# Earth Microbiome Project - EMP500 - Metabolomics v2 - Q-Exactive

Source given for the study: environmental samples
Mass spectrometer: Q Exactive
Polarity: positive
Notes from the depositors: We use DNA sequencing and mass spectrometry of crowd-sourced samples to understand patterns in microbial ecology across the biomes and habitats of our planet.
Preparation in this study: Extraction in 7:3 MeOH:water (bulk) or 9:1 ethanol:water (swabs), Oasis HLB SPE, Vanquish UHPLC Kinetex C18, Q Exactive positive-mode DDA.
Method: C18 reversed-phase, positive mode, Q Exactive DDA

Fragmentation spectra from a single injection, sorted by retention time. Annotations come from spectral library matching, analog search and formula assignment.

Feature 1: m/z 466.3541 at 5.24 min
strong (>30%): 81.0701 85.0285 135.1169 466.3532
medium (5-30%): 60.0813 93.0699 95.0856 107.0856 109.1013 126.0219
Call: CAR 20:3;O, C27H47NO5, [M+H]+; acylcarnitine by its class-specific fragments.
Peaks:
466.3532 precursor
135.1169 C10H15+
109.1013 C8H13+
107.0856 C8H11+
95.0856 C7H11+
93.0699 C7H9+
85.0285 C4H5O2+
81.0701 C6H9+
60.0813 C3H10N+

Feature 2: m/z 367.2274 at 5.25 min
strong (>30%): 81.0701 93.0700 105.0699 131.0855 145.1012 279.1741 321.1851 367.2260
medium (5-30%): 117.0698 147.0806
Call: The ion is C24H31O3+.
Peaks:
367.2260 precursor
321.1851 C22H25O2+ (C2H6O lost)
279.1741 C20H23O+ (C4H8O2 lost)
147.0806 C10H11O+
145.1012 C11H13+
117.0698 C9H9+
105.0699 C8H9+
93.0700 C7H9+
81.0701 C6H9+

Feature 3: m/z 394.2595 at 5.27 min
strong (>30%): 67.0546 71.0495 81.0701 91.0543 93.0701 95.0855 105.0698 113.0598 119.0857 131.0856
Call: Level 3: related to the [M+NH4]+ ion of 7-hydroxy-1,4a-dimethyl-9-oxo-7-propan-2-yl-2,3,4,4b,5,6,10,10a-octahydrophenanthrene-1-carboxylic acid, CC(C)C1(O)C=C2C(=O)CC3C(C)(C(=O)O)CCCC3(C)C2CC1, with +C2H2O (+42.0106 Da). Likely C22H32O5, observed as [M+NH4]+. Treat the relationship as a lead only.
Peaks:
119.0857 C9H11+
113.0598 C6H9O2+
105.0698 C8H9+
95.0855 C7H11+
93.0701 C7H9+
91.0543 C7H7+
81.0701 C6H9+
71.0495 C4H7O+
67.0546 C5H7+

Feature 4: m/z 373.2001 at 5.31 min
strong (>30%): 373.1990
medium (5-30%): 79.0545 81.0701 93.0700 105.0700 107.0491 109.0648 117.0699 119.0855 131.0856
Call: The ion is C22H29O5+.
Peaks:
373.1990 precursor
119.0855 C9H11+
117.0699 C9H9+
109.0648 C7H9O+
107.0491 C7H7O+
105.0700 C8H9+
93.0700 C7H9+
81.0701 C6H9+
79.0545 C6H7+

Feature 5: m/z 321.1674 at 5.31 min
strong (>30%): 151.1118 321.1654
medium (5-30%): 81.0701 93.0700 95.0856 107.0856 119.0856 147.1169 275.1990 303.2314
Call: The ion is C16H26NaO5+. This ion alone may not settle the call.
Peaks:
321.1654 precursor
151.1118 C10H15O+
147.1169 C11H15+
119.0856 C9H11+
107.0856 C8H11+
95.0856 C7H11+
93.0700 C7H9+
81.0701 C6H9+

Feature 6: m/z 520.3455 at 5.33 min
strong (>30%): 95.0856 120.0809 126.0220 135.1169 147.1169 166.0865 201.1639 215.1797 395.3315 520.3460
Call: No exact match. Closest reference: (((7b)-7-hydroxy-24-oxocholan-24-yl)amino)ethanesulfonic acid, CC(CCC(=O)NCCS(=O)(=O)O)C1CCC2C3C(O)CC4CCCCC4(C)C3CCC12C ([M+H-H2O]+ 466.2986), shifted by +54.0470 (+C4H6). Ion formula C30H50NO4S+. The link is tentative.
Peaks:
520.3460 precursor
395.3315 C28H43O+
215.1797 C16H23+
201.1639 C15H21+
147.1169 C11H15+
135.1169 C10H15+
126.0220 C2H8NO3S+
95.0856 C7H11+

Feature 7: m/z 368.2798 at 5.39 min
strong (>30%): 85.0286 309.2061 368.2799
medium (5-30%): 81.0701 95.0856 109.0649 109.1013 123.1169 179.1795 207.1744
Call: Lipid: CAR 14:2 (C21H37NO4, [M+H]+).
Peaks:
368.2799 precursor
309.2061 C18H29O4+ (C3H9N lost)
207.1744 C14H23O+
179.1795 C13H23+
123.1169 C9H15+
109.1013 C8H13+
109.0649 C7H9O+
95.0856 C7H11+
85.0286 C4H5O2+
81.0701 C6H9+

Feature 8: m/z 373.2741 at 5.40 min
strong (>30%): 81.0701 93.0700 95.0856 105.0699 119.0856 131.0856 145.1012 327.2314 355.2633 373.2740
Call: The ion is C24H37O3+.
Peaks:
373.2740 precursor
355.2633 C24H35O2+ (H2O lost)
327.2314 C22H31O2+ (C2H6O lost)
145.1012 C11H13+
119.0856 C9H11+
105.0699 C8H9+
95.0856 C7H11+
93.0700 C7H9+
81.0701 C6H9+

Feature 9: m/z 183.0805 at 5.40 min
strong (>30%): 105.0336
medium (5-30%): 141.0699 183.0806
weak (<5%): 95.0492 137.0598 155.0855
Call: The ion is C13H11O+. Class: Benzene and substituted derivatives.
Peaks:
183.0806 precursor
141.0699 C11H9+ (C2H2O lost)
105.0336 C7H5O+ (C6H6 lost)
95.0492 C6H7O+ (C7H4 lost)

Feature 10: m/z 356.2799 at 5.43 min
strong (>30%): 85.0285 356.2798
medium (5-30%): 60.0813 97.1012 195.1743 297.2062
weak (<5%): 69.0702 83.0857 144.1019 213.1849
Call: Fragments are those of a acylcarnitine. Mass fits CAR 13:1, C20H37NO4, as [M+H]+.
Peaks:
356.2798 precursor
297.2062 C17H29O4+ (C3H9N lost)
213.1849 C13H25O2+
195.1743 C13H23O+
97.1012 C7H13+
85.0285 C4H5O2+
83.0857 C6H11+
60.0813 C3H10N+

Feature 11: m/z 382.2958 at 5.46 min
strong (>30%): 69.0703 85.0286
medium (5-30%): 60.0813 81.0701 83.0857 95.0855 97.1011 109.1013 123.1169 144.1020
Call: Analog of CAR 18:2; mass difference -42.0470, -C3H6. Formula C22H39NO4, [M+H]+. The scaffold is a hypothesis.
Peaks:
144.1020 C7H14NO2+
123.1169 C9H15+
109.1013 C8H13+
97.1011 C7H13+
95.0855 C7H11+
85.0286 C4H5O2+
83.0857 C6H11+
81.0701 C6H9+
69.0703 C5H9+
60.0813 C3H10N+

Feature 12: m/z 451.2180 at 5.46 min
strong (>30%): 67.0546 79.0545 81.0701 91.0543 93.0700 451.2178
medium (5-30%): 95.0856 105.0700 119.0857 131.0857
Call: Formula only (level 4): C20H34O11, [M+H]+.
Peaks:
451.2178 precursor
119.0857 C9H11+
105.0700 C8H9+
95.0856 C7H11+
93.0700 C7H9+
91.0543 C7H7+
81.0701 C6H9+
79.0545 C6H7+
67.0546 C5H7+

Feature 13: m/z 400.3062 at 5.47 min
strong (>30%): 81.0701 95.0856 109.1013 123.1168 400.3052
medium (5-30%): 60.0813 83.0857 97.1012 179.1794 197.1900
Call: The ion is C22H42NO5+.
Peaks:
400.3052 precursor
197.1900 C13H25O+
179.1794 C13H23+
123.1168 C9H15+
109.1013 C8H13+
97.1012 C7H13+
95.0856 C7H11+
83.0857 C6H11+
81.0701 C6H9+
60.0813 C3H10N+

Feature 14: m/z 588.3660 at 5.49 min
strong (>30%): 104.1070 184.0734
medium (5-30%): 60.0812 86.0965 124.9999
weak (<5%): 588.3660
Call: Lipid PC 22:3 (C30H54NO8P, [M+H]+); chains and positions are not fixed.
Peaks:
588.3660 precursor
184.0734 C5H15NO4P+
124.9999 C2H6O4P+
104.1070 C5H14NO+
86.0965 C5H12N+
60.0812 C3H10N+

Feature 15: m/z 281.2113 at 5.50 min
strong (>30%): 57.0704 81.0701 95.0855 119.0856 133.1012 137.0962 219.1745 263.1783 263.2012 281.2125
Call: The ion is C17H29O3+.
Peaks:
281.2125 precursor
263.2012 C17H27O2+ (H2O lost)
219.1745 C15H23O+ (C2H6O2 lost)
137.0962 C9H13O+
119.0856 C9H11+
95.0855 C7H11+
81.0701 C6H9+
57.0704 C4H9+

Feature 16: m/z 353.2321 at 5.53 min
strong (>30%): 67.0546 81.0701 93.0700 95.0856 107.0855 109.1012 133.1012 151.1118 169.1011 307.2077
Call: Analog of Lagochilin (CC1CCC2C(C)(CO)C(O)CCC2(C)C12CCC(CO)(CCO)O2); mass difference -4.0313, -H4. Formula C20H32O5, [M+H]+. Treat the relationship as a lead only.
Peaks:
169.1011 C13H13+
109.1012 C8H13+
107.0855 C8H11+
95.0856 C7H11+
93.0700 C7H9+
81.0701 C6H9+
67.0546 C5H7+

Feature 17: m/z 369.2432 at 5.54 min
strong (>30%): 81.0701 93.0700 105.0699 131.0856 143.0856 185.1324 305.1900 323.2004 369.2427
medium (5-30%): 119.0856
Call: The ion is C24H33O3+. Class: Fatty Acyls.
Peaks:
369.2427 precursor
323.2004 C22H27O2+ (C2H6O lost)
305.1900 C22H25O+ (C2H8O2 lost)
185.1324 C14H17+
143.0856 C11H11+
119.0856 C9H11+
105.0699 C8H9+
93.0700 C7H9+
81.0701 C6H9+

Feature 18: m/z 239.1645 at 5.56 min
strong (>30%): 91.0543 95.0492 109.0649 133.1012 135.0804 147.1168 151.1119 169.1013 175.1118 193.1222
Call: The ion is C14H23O3+.
Peaks:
193.1222 C12H17O2+ (C2H6O lost)
175.1118 C12H15O+ (C2H8O2 lost)
169.1013 C13H13+ (CH10O3 lost)
151.1119 C10H15O+ (C4H8O2 lost)
147.1168 C11H15+ (C3H8O3 lost)
135.0804 C9H11O+
109.0649 C7H9O+
95.0492 C6H7O+
91.0543 C7H7+

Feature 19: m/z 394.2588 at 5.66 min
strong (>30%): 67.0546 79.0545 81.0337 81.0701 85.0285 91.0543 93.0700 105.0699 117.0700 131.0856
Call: The ion is C22H36NO5+.
Peaks:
117.0700 C9H9+
105.0699 C8H9+
93.0700 C7H9+
91.0543 C7H7+
85.0285 C4H5O2+
81.0701 C6H9+
81.0337 C5H5O+
79.0545 C6H7+
67.0546 C5H7+

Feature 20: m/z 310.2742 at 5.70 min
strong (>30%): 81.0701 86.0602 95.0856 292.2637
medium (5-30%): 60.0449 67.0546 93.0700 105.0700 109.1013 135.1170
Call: The ion is C19H36NO2+.
Peaks:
292.2637 C19H34NO+ (H2O lost)
135.1170 C10H15+
109.1013 C8H13+
105.0700 C8H9+
95.0856 C7H11+
93.0700 C7H9+
86.0602 C4H8NO+
81.0701 C6H9+
67.0546 C5H7+
60.0449 C2H6NO+

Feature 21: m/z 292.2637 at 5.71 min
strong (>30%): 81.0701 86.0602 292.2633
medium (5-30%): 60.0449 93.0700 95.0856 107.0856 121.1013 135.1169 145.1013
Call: The ion is C19H34NO+.
Peaks:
292.2633 precursor
145.1013 C11H13+
135.1169 C10H15+
121.1013 C9H13+
107.0856 C8H11+
95.0856 C7H11+
93.0700 C7H9+
86.0602 C4H8NO+
81.0701 C6H9+
60.0449 C2H6NO+

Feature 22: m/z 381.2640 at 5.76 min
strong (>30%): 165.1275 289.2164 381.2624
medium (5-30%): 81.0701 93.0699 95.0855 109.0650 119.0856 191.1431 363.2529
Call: The ion is C22H37O5+.
Peaks:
381.2624 precursor
363.2529 C22H35O4+ (H2O lost)
289.2164 C19H29O2+ (C3H8O3 lost)
191.1431 C13H19O+
165.1275 C11H17O+
119.0856 C9H11+
109.0650 C7H9O+
95.0855 C7H11+
93.0699 C7H9+
81.0701 C6H9+

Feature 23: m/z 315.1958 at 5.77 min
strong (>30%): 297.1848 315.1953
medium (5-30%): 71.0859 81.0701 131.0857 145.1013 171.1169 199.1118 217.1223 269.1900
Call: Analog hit: prostaglandin J2 | CCCCCC(O)C=CC1=C(C=CCCCCC(=O)O)CCC1=O | [M+H-H2O]+ | delta -2.0157 | -H2. Ion formula C20H27O3+. Treat the relationship as a lead only.
Peaks:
315.1953 precursor
297.1848 C20H25O2+ (H2O lost)
269.1900 C19H25O+ (CH2O2 lost)
199.1118 C14H15O+
171.1169 C13H15+
145.1013 C11H13+
81.0701 C6H9+

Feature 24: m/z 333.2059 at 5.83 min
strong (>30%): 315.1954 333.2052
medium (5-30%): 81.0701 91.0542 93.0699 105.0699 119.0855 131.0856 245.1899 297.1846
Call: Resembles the [M+H-H2O]+ spectrum of Prostaglandin A1 (CCCCCC(O)C=CC1C=CC(=O)C1CCCCCCC(=O)O, m/z 319.2268); the precursor differs by +O -H2. That gives C20H29O4+. The formula is firmer than the structure.
Peaks:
333.2052 precursor
315.1954 C20H27O3+ (H2O lost)
297.1846 C20H25O2+ (2 H2O lost)
119.0855 C9H11+
105.0699 C8H9+
93.0699 C7H9+
91.0542 C7H7+
81.0701 C6H9+

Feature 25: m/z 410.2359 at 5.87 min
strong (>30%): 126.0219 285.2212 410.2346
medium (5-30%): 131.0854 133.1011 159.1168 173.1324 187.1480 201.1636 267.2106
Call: Lipid FA 20:5 amide of taurine (C22H35NO4S, [M+H]+), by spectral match.
Peaks:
410.2346 precursor
285.2212 C20H29O+
267.2106 C20H27+
201.1636 C15H21+
187.1480 C14H19+
173.1324 C13H17+
159.1168 C12H15+
126.0219 C2H8NO3S+

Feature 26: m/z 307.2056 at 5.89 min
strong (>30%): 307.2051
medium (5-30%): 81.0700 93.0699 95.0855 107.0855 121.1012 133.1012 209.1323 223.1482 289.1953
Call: The ion is C22H27O+.
Peaks:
307.2051 precursor
289.1953 C22H25+ (H2O lost)
223.1482 C17H19+ (C5H8O lost)
209.1323 C16H17+ (C6H10O lost)
121.1012 C9H13+
107.0855 C8H11+
95.0855 C7H11+
93.0699 C7H9+
81.0700 C6H9+

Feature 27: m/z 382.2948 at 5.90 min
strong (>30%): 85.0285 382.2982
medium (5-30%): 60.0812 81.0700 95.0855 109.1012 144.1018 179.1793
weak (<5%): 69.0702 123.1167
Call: Fragments are those of a acylcarnitine. Mass fits CAR 15:2, C22H39NO4, as [M+H]+.
Peaks:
382.2982 precursor
179.1793 C13H23+
144.1018 C7H14NO2+
123.1167 C9H15+
109.1012 C8H13+
95.0855 C7H11+
85.0285 C4H5O2+
81.0700 C6H9+
69.0702 C5H9+
60.0812 C3H10N+

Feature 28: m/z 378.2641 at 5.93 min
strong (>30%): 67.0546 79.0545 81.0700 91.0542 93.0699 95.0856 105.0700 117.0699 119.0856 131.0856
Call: The ion is C22H36NO4+.
Peaks:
119.0856 C9H11+
117.0699 C9H9+
105.0700 C8H9+
95.0856 C7H11+
93.0699 C7H9+
91.0542 C7H7+
81.0700 C6H9+
79.0545 C6H7+
67.0546 C5H7+

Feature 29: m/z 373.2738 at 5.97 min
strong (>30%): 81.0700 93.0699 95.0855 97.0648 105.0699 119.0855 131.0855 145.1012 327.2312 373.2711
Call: The ion is C24H37O3+. Class: Fatty Acyls.
Peaks:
373.2711 precursor
327.2312 C22H31O2+ (C2H6O lost)
145.1012 C11H13+
119.0855 C9H11+
105.0699 C8H9+
97.0648 C6H9O+
95.0855 C7H11+
93.0699 C7H9+
81.0700 C6H9+

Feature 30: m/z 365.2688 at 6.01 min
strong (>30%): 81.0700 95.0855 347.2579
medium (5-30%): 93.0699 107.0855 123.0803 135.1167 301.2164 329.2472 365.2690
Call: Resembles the [M+H-H2O]+ spectrum of FA 18:2;O3 (m/z 311.2217); the precursor differs by +C4H6. That gives C22H37O4+. The scaffold is a hypothesis.
Peaks:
365.2690 precursor
347.2579 C22H35O3+ (H2O lost)
329.2472 C22H33O2+ (2 H2O lost)
135.1167 C10H15+
123.0803 C8H11O+
107.0855 C8H11+
95.0855 C7H11+
93.0699 C7H9+
81.0700 C6H9+

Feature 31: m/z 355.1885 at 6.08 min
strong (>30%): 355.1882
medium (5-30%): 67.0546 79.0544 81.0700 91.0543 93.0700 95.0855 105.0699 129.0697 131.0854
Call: Likely formula C20H28O4 ([M+Na]+, ion C20H28NaO4+).
Peaks:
355.1882 precursor
129.0697 C10H9+
105.0699 C8H9+
95.0855 C7H11+
93.0700 C7H9+
91.0543 C7H7+
81.0700 C6H9+
79.0544 C6H7+
67.0546 C5H7+

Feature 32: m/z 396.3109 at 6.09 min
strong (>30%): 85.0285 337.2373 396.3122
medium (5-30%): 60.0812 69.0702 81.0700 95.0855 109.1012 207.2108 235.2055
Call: Fragments are those of a acylcarnitine. Mass fits CAR 16:2, C23H41NO4, as [M+H]+.
Peaks:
396.3122 precursor
337.2373 C20H33O4+ (C3H9N lost)
235.2055 C16H27O+
207.2108 C15H27+
109.1012 C8H13+
95.0855 C7H11+
85.0285 C4H5O2+
81.0700 C6H9+
69.0702 C5H9+
60.0812 C3H10N+

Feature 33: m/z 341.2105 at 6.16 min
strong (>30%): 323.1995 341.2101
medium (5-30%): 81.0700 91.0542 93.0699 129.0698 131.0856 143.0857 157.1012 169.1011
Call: The ion is C22H29O3+.
Peaks:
341.2101 precursor
323.1995 C22H27O2+ (H2O lost)
169.1011 C13H13+
157.1012 C12H13+
143.0857 C11H11+
129.0698 C10H9+
93.0699 C7H9+
91.0542 C7H7+
81.0700 C6H9+

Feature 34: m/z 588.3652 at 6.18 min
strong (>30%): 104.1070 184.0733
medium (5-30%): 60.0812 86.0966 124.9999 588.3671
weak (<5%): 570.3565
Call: Lipid PC 22:3 (C30H54NO8P, [M+H]+); chains and positions are not fixed.
Peaks:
588.3671 precursor
184.0733 C5H15NO4P+
124.9999 C2H6O4P+
104.1070 C5H14NO+
86.0966 C5H12N+
60.0812 C3H10N+

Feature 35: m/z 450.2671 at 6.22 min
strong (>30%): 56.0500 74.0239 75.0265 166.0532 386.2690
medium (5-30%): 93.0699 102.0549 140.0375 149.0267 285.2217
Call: Likely formula C25H39NO4S ([M+H]+, ion C25H40NO4S+). Class: Carboxylic acids and derivatives.
Peaks:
386.2690 C24H36NO3+ (CH4OS lost)
285.2217 C20H29O+
166.0532 C5H12NO3S+
149.0267 C5H9O3S+
140.0375 C3H10NO3S+
102.0549 C4H8NO2+
93.0699 C7H9+
75.0265 C3H7S+
74.0239 C2H4NO2+
56.0500 C3H6N+

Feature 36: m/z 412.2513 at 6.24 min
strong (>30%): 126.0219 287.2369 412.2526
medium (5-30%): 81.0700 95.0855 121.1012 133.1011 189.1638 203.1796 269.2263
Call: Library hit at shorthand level: FA 20:4 amide of taurine | C22H37NO4S | [M+H]+.
Peaks:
412.2526 precursor
287.2369 C20H31O+
269.2263 C20H29+
203.1796 C15H23+
189.1638 C14H21+
126.0219 C2H8NO3S+
121.1012 C9H13+
95.0855 C7H11+
81.0700 C6H9+

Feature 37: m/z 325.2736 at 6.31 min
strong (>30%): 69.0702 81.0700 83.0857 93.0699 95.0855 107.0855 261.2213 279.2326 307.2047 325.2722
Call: The ion is C20H37O3+.
Peaks:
325.2722 precursor
279.2326 C18H31O2+ (C2H6O lost)
261.2213 C18H29O+ (C2H8O2 lost)
107.0855 C8H11+
95.0855 C7H11+
93.0699 C7H9+
83.0857 C6H11+
81.0700 C6H9+
69.0702 C5H9+

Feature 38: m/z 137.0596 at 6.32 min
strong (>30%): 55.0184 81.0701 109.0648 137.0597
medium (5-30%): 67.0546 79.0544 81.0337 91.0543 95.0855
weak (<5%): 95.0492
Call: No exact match. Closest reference: 4-Methylcatechol, Cc1ccc(O)c(O)c1 ([M+H]+ 125.0597), shifted by +12.0000 (+C). Formula C8H8O2, [M+H]+. The link is tentative.
Peaks:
137.0597 precursor
109.0648 C7H9O+ (CO lost)
95.0492 C6H7O+ (C2H2O lost)
91.0543 C7H7+ (CH2O2 lost)
81.0701 C6H9+ (C2O2 lost)
81.0337 C5H5O+ (C3H4O lost)
79.0544 C6H7+ (C2H2O2 lost)
67.0546 C5H7+ (C3H2O2 lost)
55.0184 C3H3O+ (C5H6O lost)
